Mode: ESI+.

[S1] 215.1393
56.050 : 2%; 69.070 : 1%; 70.066 : 100% <C4H8N+ loss of C6H11NO3>; 71.069 : 1%; 72.081 : 17% <C4H10N+ loss of C6H9NO3>; 74.060 : 11% <C3H8NO+ loss of C7H11NO2>; 84.045 : 3%; 84.081 : 3%; 86.097 : 41% <C5H12N+ loss of C5H7NO3>; 87.056 : 1%; 87.100 : 1%; 101.071 : 12% <C4H9N2O+ loss of C6H10O2>; 116.071 : 3%; 127.087 : 2%; 142.086 : 2%; 142.123 : 9% <C8H16NO+ loss of C2H3NO2>; 143.118 : 3%; 169.098 : 1%; 169.134 : 3%; 187.108 : 1%; 187.144 : 18% <C9H19N2O2+ loss of CO>; 215.140 : 24% <precursor>
The ion is C10H19N2O3+. Possibly formed in the source. Estimated probability 1.00. Observed at 2.6 min.

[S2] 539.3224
55.055 : 5% <C4H7+>; 70.065 : 45% <C4H8N+>; 72.081 : 38% <C4H10N+>; 74.060 : 7% <C3H8NO+>; 84.045 : 14% <C4H6NO+>; 84.081 : 23% <C5H10N+>; 86.097 : 51% <C5H12N+>; 98.097 : 10% <C6H12N+>; 102.055 : 9% <C4H8NO2+>; 110.071 : 34% <C5H8N3+>; 112.112 : 52% <C7H14N+>; 120.081 : 17% <C8H10N+>; 129.102 : 15%; 129.139 : 74% <C7H17N2+>; 136.076 : 10% <C8H10NO+>; 147.044 : 55% <C9H7O2+>; 151.075 : 9% <C9H11O2+>; 155.118 : 16% <C8H15N2O+>; 173.128 : 15% <C8H17N2O2+>; 191.070 : 66% <C11H11O3+>; 195.088 : 5% <C8H11N4O2+>; 199.108 : 5% <C9H15N2O3+>; 201.124 : 7% <C9H17N2O3+>; 204.102 : 20% <C12H14NO2+>; 209.140 : 12% <C10H17N4O+>; 214.192 : 5% <C11H24N3O+>; 237.135 : 11% <C11H17N4O2+>; 247.144 : 19% <C14H19N2O2+>; 248.128 : 39% <C14H18NO3+>; 251.151 : 6% <C12H19N4O2+>; 275.176 : 13% <C16H23N2O2+>; 319.202 : 28% <C18H27N2O3+>; 360.228 : 9% <C20H30N3O3+ loss of C10H13NO2>; 375.238 : 16%; 393.286 : 11% <C21H37N4O3+ loss of C9H6O2>; 539.326 : 100% <precursor>
Ion C30H43N4O5+, likely [M+H]+ of C30H42N4O5; structure open. Estimated probability 0.90. Observed at 2.6 min.

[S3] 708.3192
70.066 : 60% <C4H8N+>; 72.081 : 30% <C4H10N+>; 84.045 : 17% <C4H6NO+>; 84.081 : 15% <C5H10N+>; 86.097 : 64% <C5H12N+>; 102.055 : 22% <C4H8NO2+>; 104.053 : 5%; 110.071 : 14% <C5H8N3+>; 120.081 : 100% <C8H10N+>; 121.085 : 4%; 129.102 : 35%; 133.061 : 7% <C4H9N2O3+>; 136.076 : 7% <C8H10NO+>; 141.066 : 4%; 155.082 : 4%; 157.097 : 22% <C7H13N2O2+>; 157.134 : 46% <C8H17N2O+>; 185.129 : 30% <C9H17N2O2+>; 186.089 : 4%; 187.071 : 22% <C7H11N2O4+>; 201.087 : 15% <C8H13N2O4+>; 214.119 : 6% <C9H16N3O3+>; 226.083 : 5% <C9H12N3O4+>; 227.066 : 5% <C9H11N2O5+>; 235.108 : 49% <C12H15N2O3+>; 244.093 : 23% <C9H14N3O5+>; 249.123 : 13% <C13H17N2O3+>; 259.145 : 4%; 263.103 : 23% <C13H15N2O4+>; 277.118 : 37% <C14H17N2O4+>; 300.156 : 45% <C13H22N3O5+>; 334.140 : 7% <C16H20N3O5+>; 366.171 : 5%; 419.229 : 5%; 463.184 : 4%; 619.279 : 5%
Ion C31H46N7O12+, likely [M+H]+ of C31H45N7O12; structure open. Estimated probability 0.98. Observed at 2.6 min.

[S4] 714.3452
70.066 : 30% <C4H8N+>; 71.069 : 2%; 72.081 : 9% <C4H10N+>; 84.045 : 7% <C4H6NO+>; 84.081 : 30% <C5H10N+>; 86.097 : 38% <C5H12N+>; 101.071 : 3%; 102.055 : 3%; 110.071 : 9% <C5H8N3+>; 120.081 : 80% <C8H10N+>; 121.084 : 6%; 129.102 : 100%; 136.076 : 3%; 141.103 : 3%; 157.133 : 2%; 169.098 : 2%; 169.134 : 2%; 186.124 : 25% <C8H16N3O2+>; 187.108 : 5% <C8H15N2O3+>; 199.181 : 3%; 203.103 : 2%; 215.139 : 3%; 217.098 : 2%; 225.124 : 3%; 226.119 : 2%; 242.152 : 3%; 261.124 : 13% <C14H17N2O3+>; 273.157 : 6% <C11H21N4O4+>; 274.119 : 2%; 310.176 : 8% <C15H24N3O4+>; 330.145 : 5%; 348.158 : 2%; 367.200 : 2%; 387.165 : 5% <C18H27O9+>; 454.233 : 2%; 714.345 : 14% <precursor>
Ion C34H48N7O10+, likely [M+H]+ of C34H47N7O10; structure open. Estimated probability 0.95. Observed at 2.8 min.

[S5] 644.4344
70.066 : 27% <C4H8N+>; 72.081 : 14% <C4H10N+>; 74.060 : 3%; 84.045 : 6% <C4H6NO+>; 84.081 : 13% <C5H10N+>; 86.097 : 100% <C5H12N+>; 87.100 : 3%; 101.071 : 5% <C4H9N2O+>; 102.055 : 4%; 110.071 : 5% <C5H8N3+>; 120.081 : 3%; 129.102 : 20%; 130.086 : 10% <C6H12NO2+>; 136.076 : 4%; 143.118 : 28% <C7H15N2O+>; 147.113 : 20% <C6H15N2O2+>; 169.134 : 4%; 171.113 : 18% <C8H15N2O2+>; 187.144 : 13% <C9H19N2O2+>; 197.129 : 11% <C10H17N2O2+>; 199.180 : 7% <C11H23N2O+>; 201.087 : 2%; 203.103 : 2%; 211.181 : 2%; 215.140 : 15% <C10H19N2O3+>; 227.103 : 2%; 227.175 : 5% <C12H23N2O2+>; 239.176 : 4% <C13H23N2O2+>; 260.198 : 8% <C12H26N3O3+>; 284.197 : 7% <C14H26N3O3+>; 310.212 : 3%; 361.246 : 7% <C16H33N4O5+>; 367.235 : 10% <C18H31N4O4+>; 385.245 : 7% <C18H33N4O5+>; 480.320 : 3%; 644.435 : 27% <precursor>
Ion C30H58N7O8+, likely [M+H]+ of C30H57N7O8; structure open. Likely class: Carboxylic acids and derivatives. Estimated probability 0.97. Observed at 2.8 min.

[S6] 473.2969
69.070 : 2%; 70.065 : 12% <C4H8N+>; 72.081 : 38% <C4H10N+>; 84.045 : 12% <C4H6NO+>; 84.081 : 7% <C5H10N+>; 86.097 : 100% <C5H12N+>; 87.100 : 3%; 88.040 : 3%; 101.071 : 6% <C4H9N2O+>; 102.055 : 8% <C4H8NO2+>; 110.071 : 4%; 120.081 : 5% <C8H10N+>; 129.066 : 7% <C5H9N2O2+>; 129.102 : 8%; 130.087 : 2%; 132.102 : 12% <C6H14NO2+>; 136.076 : 2%; 147.113 : 3%; 159.092 : 2%; 169.134 : 2%; 183.113 : 2%; 185.165 : 51% <C10H21N2O+>; 186.169 : 3%; 197.129 : 41% <C10H17N2O2+>; 198.132 : 3%; 199.180 : 2%; 201.124 : 6% <C9H17N2O3+>; 213.160 : 25% <C11H21N2O2+>; 215.139 : 5% <C10H19N2O3+>; 225.124 : 4% <C11H17N2O3+>; 229.119 : 7% <C10H17N2O4+>; 242.150 : 5% <C11H20N3O3+>; 243.134 : 55% <C11H19N2O4+>; 244.137 : 3%; 261.144 : 8% <C11H21N2O5+>; 342.203 : 7% <C16H28N3O5+ loss of C6H13NO2>
Ion C22H41N4O7+, likely [M+H]+ of C22H40N4O7; structure open. Estimated probability 0.98. Observed at 2.9 min.

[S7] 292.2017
70.065 : 1%; 72.081 : 50% <C4H10N+>; 75.092 : 2%; 86.097 : 2%; 112.112 : 2% <C7H14N+ loss of C9H12N2O2>; 119.050 : 1% <C8H7O+ loss of C8H19N3O>; 120.081 : 1%; 129.139 : 3%; 147.044 : 40% <C9H7O2+ loss of C7H19N3>; 148.048 : 1%; 204.102 : 100% <C12H14NO2+ loss of C4H12N2>; 205.106 : 4%; 221.129 : 13% <C12H17N2O2+ loss of C4H9N>; 275.176 : 25% <C16H23N2O2+ loss of NH3>; 276.178 : 1%; 292.202 : 36% <precursor>
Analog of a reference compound (NCCCCNCCCNC(=O)C=Cc1ccccc1); mass difference +15.9949, +O. Ion C16H26N3O2+, neutral C16H25N3O2. Suggests an extra oxygen (hydroxylated or oxidized form). Observed at 2.9 min.

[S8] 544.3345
56.050 : 4%; 70.066 : 45% <C4H8N+>; 72.081 : 55% <C4H10N+>; 74.060 : 5% <C3H8NO+>; 84.045 : 12% <C4H6NO+>; 84.081 : 17% <C5H10N+>; 86.097 : 100% <C5H12N+>; 87.055 : 3%; 87.100 : 4%; 88.039 : 5% <C3H6NO2+>; 101.071 : 6% <C4H9N2O+>; 102.055 : 7% <C4H8NO2+>; 110.072 : 11% <C5H8N3+>; 116.071 : 4%; 120.081 : 11% <C8H10N+>; 129.103 : 19%; 130.086 : 4% <C6H12NO2+>; 136.076 : 14% <C8H10NO+>; 143.118 : 4% <C7H15N2O+>; 147.113 : 5% <C6H15N2O2+>; 156.077 : 4% <C6H10N3O2+>; 158.093 : 3%; 171.113 : 4%; 173.129 : 3%; 185.165 : 20% <C10H21N2O+>; 187.108 : 16% <C8H15N2O3+>; 187.144 : 6% <C9H19N2O2+>; 199.181 : 4% <C11H23N2O+>; 200.140 : 5% <C9H18N3O2+>; 201.123 : 5% <C9H17N2O3+>; 213.160 : 12% <C11H21N2O2+>; 215.104 : 8% <C9H15N2O4+>; 215.140 : 6% <C10H19N2O3+>; 227.175 : 4% <C12H23N2O2+>; 328.187 : 17% <C15H26N3O5+>; 399.262 : 4%
The ion is C25H46N5O8+. This ion alone may not settle the call. Estimated probability 0.90. Observed at 2.9 min.

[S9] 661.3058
70.065 : 57% <C4H8N+>; 72.081 : 33% <C4H10N+>; 74.060 : 7% <C3H8NO+>; 84.045 : 11% <C4H6NO+>; 84.081 : 16% <C5H10N+>; 86.097 : 50% <C5H12N+>; 87.056 : 7% <C3H7N2O+>; 102.055 : 9% <C4H8NO2+>; 104.053 : 4%; 110.071 : 12% <C5H8N3+>; 120.081 : 13% <C8H10N+>; 129.102 : 23%; 136.076 : 8% <C8H10NO+>; 138.053 : 8% <C5H9NNaO2+>; 143.118 : 11% <C7H15N2O+>; 159.092 : 7% <C10H11N2+>; 173.129 : 4% <C8H17N2O2+>; 188.068 : 17% <C9H11NNaO2+>; 201.124 : 4% <C9H17N2O3+>; 215.139 : 8% <C10H19N2O3+>; 229.119 : 4% <C10H17N2O4+>; 253.117 : 8% <C10H18N2NaO4+>; 301.153 : 16% <C15H22N2NaO3+>; 312.167 : 4%; 354.180 : 10% <C18H25N3NaO3+>; 358.174 : 22% <C17H25N3NaO4+>; 398.206 : 30% <C20H29N3NaO4+>; 400.184 : 20%; 453.212 : 9%; 455.226 : 31%; 497.238 : 26%; 499.252 : 19%; 541.263 : 12%; 581.261 : 6%; 617.281 : 14%; 661.306 : 100% <precursor>
Ion C30H46N4NaO11+, likely [M+Na]+ of C30H46N4O11; structure open. Estimated probability 0.92. Observed at 2.9 min.
Structure candidates for C30H46N4O11 [M+Na]+, most likely first: 0.09 CC(C)CC(NC(=O)C(NCC(=O)C(O)C(O)C(O)CO)C(C)O)C(=O)NC(Cc1ccccc1)C(=O)N1CCCC1C(=O)O (in silico); 0.07 CC(C)CC(NC(=O)C1CCCN1C(=O)C(NCC(=O)C(O)C(O)C(O)CO)C(C)O)C(=O)NC(Cc1ccccc1)C(=O)O (in silico); 0.84 other

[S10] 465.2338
56.050 : 2%; 60.045 : 2%; 70.066 : 25% <C4H8N+>; 72.081 : 15% <C4H10N+>; 74.060 : 5% <C3H8NO+>; 84.045 : 7% <C4H6NO+>; 84.081 : 10% <C5H10N+>; 86.097 : 100% <C5H12N+>; 87.055 : 3%; 87.100 : 4%; 88.039 : 6% <C3H6NO2+>; 101.071 : 3%; 102.055 : 4% <C4H8NO2+>; 104.053 : 3%; 110.071 : 11% <C5H8N3+>; 120.081 : 29% <C8H10N+>; 121.085 : 2%; 129.102 : 8%; 136.076 : 8% <C8H10NO+>; 143.118 : 5% <C7H15N2O+>; 157.134 : 65% <C8H17N2O+>; 166.087 : 25% <C9H12NO2+>; 171.113 : 2%; 175.086 : 4% <C10H11N2O+>; 185.129 : 27% <C9H17N2O2+>; 187.145 : 2%; 200.071 : 6% <C12H10NO2+>; 201.123 : 5%; 221.092 : 5% <C11H13N2O3+>; 229.119 : 7% <C10H17N2O4+>; 235.107 : 10% <C12H15N2O3+>; 246.076 : 7% <C13H12NO4+>; 251.103 : 2%; 263.103 : 6% <C13H15N2O4+>; 281.113 : 32% <C13H17N2O5+ loss of C9H16N2O2>; 300.155 : 10% <C13H22N3O5+ loss of C9H11NO2>
Ion C22H33N4O7+, likely [M+H]+ of C22H32N4O7; structure open. Likely class: Polypeptides. Estimated probability 0.99. Observed at 2.9 min.
Structure candidates for C22H32N4O7 [M+H]+, most likely first: 0.14 CC(C)CC(NC(=O)C(C)N)C(=O)NC(CC(=O)O)C(=O)NC(Cc1ccccc1)C(=O)O (in silico); 0.03 CCC(C)C(NC(=O)C(C)N)C(=O)NC(CC(=O)O)C(=O)NC(Cc1ccccc1)C(=O)O (in silico); 0.83 other

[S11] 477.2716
56.050 : 3%; 60.045 : 2%; 70.065 : 36% <C4H8N+>; 72.081 : 15% <C4H10N+>; 74.060 : 6% <C3H8NO+>; 84.044 : 6% <C4H6NO+>; 84.081 : 7% <C5H10N+>; 86.097 : 45% <C5H12N+>; 87.056 : 3%; 87.100 : 2%; 88.039 : 2%; 101.071 : 11% <C4H9N2O+>; 102.055 : 3%; 104.053 : 2%; 110.071 : 7% <C5H8N3+>; 116.071 : 79% <C5H10NO2+>; 117.074 : 2%; 120.081 : 78% <C8H10N+>; 121.084 : 3%; 129.102 : 8%; 136.076 : 6% <C8H10NO+>; 142.123 : 4%; 143.081 : 8% <C6H11N2O2+>; 143.118 : 5% <C7H15N2O+>; 169.134 : 2%; 187.144 : 100% <C9H19N2O2+>; 188.147 : 4%; 191.085 : 2%; 201.124 : 3%; 213.088 : 2%; 215.139 : 56% <C10H19N2O3+>; 216.143 : 2%; 263.139 : 65% <C14H19N2O3+>; 264.143 : 3%; 317.186 : 5% <C18H25N2O3+ loss of C6H12N2O3>; 362.208 : 8% <C19H28N3O4+ loss of C5H9NO2>
Ion C24H37N4O6+, likely [M+H]+ of C24H36N4O6; structure open. Likely class: Polypeptides. Estimated probability 0.99. Observed at 3.0 min.
Structure candidates for C24H36N4O6 [M+H]+, most likely first: 0.19 CCC(C)C(NC(=O)C(N)C(C)O)C(=O)NC(Cc1ccccc1)C(=O)N1CCCC1C(=O)O (in silico); 0.03 CC(C)CC(NC(=O)C(N)C(C)O)C(=O)NC(Cc1ccccc1)C(=O)N1CCCC1C(=O)O (in silico); 0.78 other

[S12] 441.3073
56.050 : 2%; 60.045 : 2%; 69.070 : 2%; 70.065 : 53% <C4H8N+>; 72.081 : 36% <C4H10N+>; 84.045 : 10% <C4H6NO+>; 84.081 : 12% <C5H10N+>; 86.097 : 100% <C5H12N+>; 87.100 : 2%; 88.039 : 4%; 101.071 : 2%; 102.055 : 4% <C4H8NO2+>; 110.072 : 7% <C5H8N3+>; 116.071 : 35% <C5H10NO2+>; 120.081 : 16% <C8H10N+>; 129.102 : 10%; 130.086 : 2%; 136.076 : 8% <C8H10NO+>; 143.118 : 2%; 145.028 : 2%; 147.044 : 4%; 169.134 : 2%; 177.055 : 16% <C10H9O3+>; 183.149 : 5% <C10H19N2O+>; 184.073 : 4%; 185.165 : 41% <C10H21N2O+>; 197.128 : 2%; 200.140 : 2%; 201.124 : 2%; 204.103 : 2%; 206.118 : 2%; 211.145 : 3%; 213.160 : 54% <C11H21N2O2+>; 229.155 : 32% <C11H21N2O3+>; 265.153 : 3%; 326.244 : 8% <C17H32N3O3+ loss of C5H9NO2>
Ion C22H41N4O5+, likely [M+H]+ of C22H40N4O5; structure open. Likely class: Polypeptides. Estimated probability 0.97. Observed at 3.1 min.

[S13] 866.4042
70.065 : 10% <C4H8N+>; 84.081 : 15% <C5H10N+>; 86.060 : 2%; 86.097 : 4%; 114.055 : 2%; 120.081 : 100% <C8H10N+>; 129.066 : 2%; 129.102 : 10%; 130.086 : 8% <C6H12NO2+>; 132.081 : 3%; 147.113 : 12% <C6H15N2O2+>; 159.092 : 45% <C10H11N2+>; 170.060 : 7% <C11H8NO+>; 185.092 : 2%; 187.087 : 2%; 225.102 : 2%; 228.098 : 5% <C9H14N3O4+>; 235.108 : 6% <C12H15N2O3+>; 246.109 : 2%; 256.094 : 5%; 260.139 : 2%; 261.123 : 10% <C14H17N2O3+>; 263.103 : 23% <C13H15N2O4+>; 288.137 : 2%; 288.171 : 10% <C16H22N3O2+>; 298.154 : 2%; 316.166 : 4% <C17H22N3O3+>; 320.124 : 9% <C15H18N3O5+>; 333.192 : 20%; 375.169 : 2%; 376.153 : 6%; 385.152 : 2%; 433.171 : 2%; 473.248 : 2%; 491.261 : 7%; 866.398 : 2% <precursor>
Ion C41H56N9O12+, likely [M+H]+ of C41H55N9O12; structure open. Likely class: Polypeptides. Estimated probability 0.91. Observed at 3.1 min.
Structure candidates for C41H55N9O12 [M+H]+, most likely first: 0.12 CC(=O)NC(C)C(=O)NC(Cc1ccccc1)C(=O)NC(CC(=O)O)C(=O)NCC(=O)NC(C(=O)NC(Cc1c[nH]c2ccccc12)C(=O)NC(CCCCN)C(=O)O)C(C)O (in silico); 0.88 other

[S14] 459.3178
56.050 : 3%; 58.066 : 2%; 60.045 : 2%; 69.070 : 3%; 70.066 : 17% <C4H8N+>; 72.081 : 9% <C4H10N+>; 74.060 : 19% <C3H8NO+>; 84.044 : 4% <C4H6NO+>; 84.081 : 9% <C5H10N+>; 86.097 : 100% <C5H12N+>; 87.100 : 3%; 88.039 : 2%; 102.055 : 2%; 110.071 : 4% <C5H8N3+>; 120.081 : 6% <C8H10N+>; 129.102 : 8%; 130.086 : 2%; 132.102 : 7% <C6H14NO2+>; 136.076 : 4%; 142.123 : 2%; 147.113 : 3%; 169.134 : 2%; 183.150 : 3%; 187.144 : 10% <C9H19N2O2+>; 197.129 : 4%; 199.181 : 21% <C11H23N2O+>; 201.124 : 2%; 211.144 : 2%; 215.139 : 13% <C10H19N2O3+>; 227.176 : 13% <C12H23N2O2+>; 233.150 : 27% <C10H21N2O4+>; 243.134 : 3%; 245.186 : 2%; 310.212 : 2%; 328.223 : 10% <C16H30N3O4+ loss of C6H13NO2>; 441.309 : 3%
Ion C22H43N4O6+, likely [M+H]+ of C22H42N4O6; structure open. Estimated probability 0.97. Observed at 3.2 min.

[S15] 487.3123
55.055 : 2%; 56.050 : 1%; 60.045 : 1%; 70.066 : 28% <C4H8N+>; 72.081 : 22% <C4H10N+>; 74.060 : 3%; 84.045 : 8% <C4H6NO+>; 84.081 : 12% <C5H10N+>; 86.097 : 100% <C5H12N+>; 87.056 : 2%; 87.100 : 4%; 88.039 : 2%; 101.071 : 2%; 102.055 : 5% <C4H8NO2+>; 110.071 : 8% <C5H8N3+>; 120.081 : 16% <C8H10N+>; 129.102 : 12%; 130.087 : 4%; 131.118 : 1%; 132.102 : 6% <C6H14NO2+>; 136.076 : 5% <C8H10NO+>; 143.118 : 4% <C7H15N2O+>; 147.113 : 3%; 159.092 : 3%; 183.150 : 2%; 197.128 : 8% <C10H17N2O2+>; 199.181 : 13% <C11H23N2O+>; 201.124 : 3%; 215.140 : 8% <C10H19N2O3+>; 225.124 : 2%; 227.176 : 8% <C12H23N2O2+>; 228.135 : 1%; 242.150 : 4%; 243.134 : 18% <C11H19N2O4+>; 243.156 : 1%; 245.186 : 3%
The ion is C23H43N4O7+. Estimated probability 0.97. Observed at 3.3 min.

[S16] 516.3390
70.065 : 10% <C4H8N+>; 72.081 : 5% <C4H10N+>; 74.060 : 12% <C3H8NO+>; 75.056 : 4%; 84.045 : 2%; 84.081 : 2%; 86.097 : 100% <C5H12N+>; 87.100 : 2%; 110.071 : 2%; 120.081 : 4%; 129.102 : 2%; 132.102 : 6% <C6H14NO2+>; 136.076 : 1%; 142.123 : 4%; 143.118 : 39% <C7H15N2O+>; 152.107 : 3%; 159.092 : 1%; 169.134 : 3%; 171.113 : 27% <C8H15N2O2+>; 187.144 : 15% <C9H19N2O2+>; 197.129 : 5% <C10H17N2O2+>; 211.181 : 1%; 215.139 : 23% <C10H19N2O3+>; 227.140 : 1%; 233.150 : 24% <C10H21N2O4+>; 234.153 : 1%; 239.175 : 5% <C13H23N2O2+>; 243.134 : 3%; 272.161 : 2%; 284.197 : 11% <C14H26N3O3+>; 328.223 : 8% <C16H30N3O4+ loss of C8H16N2O3>; 340.225 : 1%; 346.233 : 3%; 367.234 : 2%; 385.245 : 7% <C18H33N4O5+ loss of C6H13NO2>; 498.330 : 4% <C24H44N5O6+ loss of H2O>
Ion C24H46N5O7+, likely [M+H]+ of C24H45N5O7; structure open. Likely class: Carboxylic acids and derivatives. Estimated probability 1.00. Observed at 3.4 min.

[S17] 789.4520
70.066 : 84% <C4H8N+>; 72.081 : 25% <C4H10N+>; 84.045 : 4%; 84.081 : 10% <C5H10N+>; 86.097 : 86% <C5H12N+>; 110.072 : 8% <C5H8N3+>; 120.081 : 100% <C8H10N+>; 121.084 : 4%; 129.102 : 11%; 136.076 : 4%; 143.118 : 25% <C7H15N2O+>; 157.097 : 15% <C7H13N2O2+>; 167.082 : 55% <C8H11N2O2+>; 171.113 : 31% <C8H15N2O2+>; 173.129 : 10% <C8H17N2O2+>; 175.108 : 12% <C7H15N2O3+>; 185.092 : 55% <C8H13N2O3+>; 185.165 : 11% <C10H21N2O+>; 200.139 : 6% <C9H18N3O2+>; 201.124 : 13% <C9H17N2O3+>; 213.160 : 4%; 217.135 : 8% <C13H17N2O+>; 245.129 : 10% <C14H17N2O2+>; 252.171 : 7% <C13H22N3O2+>; 270.181 : 9% <C13H24N3O3+>; 280.166 : 43% <C14H22N3O3+>; 298.177 : 31%; 314.150 : 16% <C17H20N3O3+>; 318.180 : 12%; 332.161 : 10%; 369.250 : 8%; 397.245 : 19%; 417.253 : 6%; 450.269 : 3%; 472.278 : 37% <C21H38N5O7+>; 597.340 : 7%
Ion C38H61N8O10+, likely [M+H]+ of C38H60N8O10; structure open. Estimated probability 0.95. Observed at 3.4 min.

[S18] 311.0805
65.039 : 1% <C5H5+>; 68.050 : 4%; 92.050 : 15% <C6H6N+>; 93.057 : 1%; 108.044 : 35% <C6H6NO+>; 109.048 : 1%; 110.060 : 3% <C6H8NO+>; 127.050 : 3% <C5H7N2O2+ loss of C7H8N2O2S>; 154.061 : 4% <C6H8N3O2+ loss of C6H7NO2S>; 155.069 : 5%; 156.012 : 67% <C6H6NO2S+ loss of C6H9N3O2>; 156.077 : 89% <C6H10N3O2+ loss of C6H5NO2S>; 157.015 : 1%; 157.081 : 2%; 173.058 : 3%; 218.023 : 13% <C6H8N3O4S+ loss of C6H7N>; 230.080 : 3%; 236.034 : 5%; 245.103 : 19% <C12H13N4O2+ loss of H2O2S>; 246.108 : 1%; 311.081 : 100% <precursor>
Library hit: Sulfadimethoxine; C12H14N4O4S; [M+H]+; COc1cc(NS(=O)(=O)c2ccc(N)cc2)nc(OC)n1. Alternative with the same formula: Sulfadoxine (COc1ncnc(NS(=O)(=O)c2ccc(N)cc2)c1OC). Observed at 3.5 min.

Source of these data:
Species: Mus musculus
MS platform: Q Exactive
Extract: methanol-water (1:1)
Method: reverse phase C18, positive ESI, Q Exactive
Study: ABX 3D Mouse Plates 1-16
MassIVE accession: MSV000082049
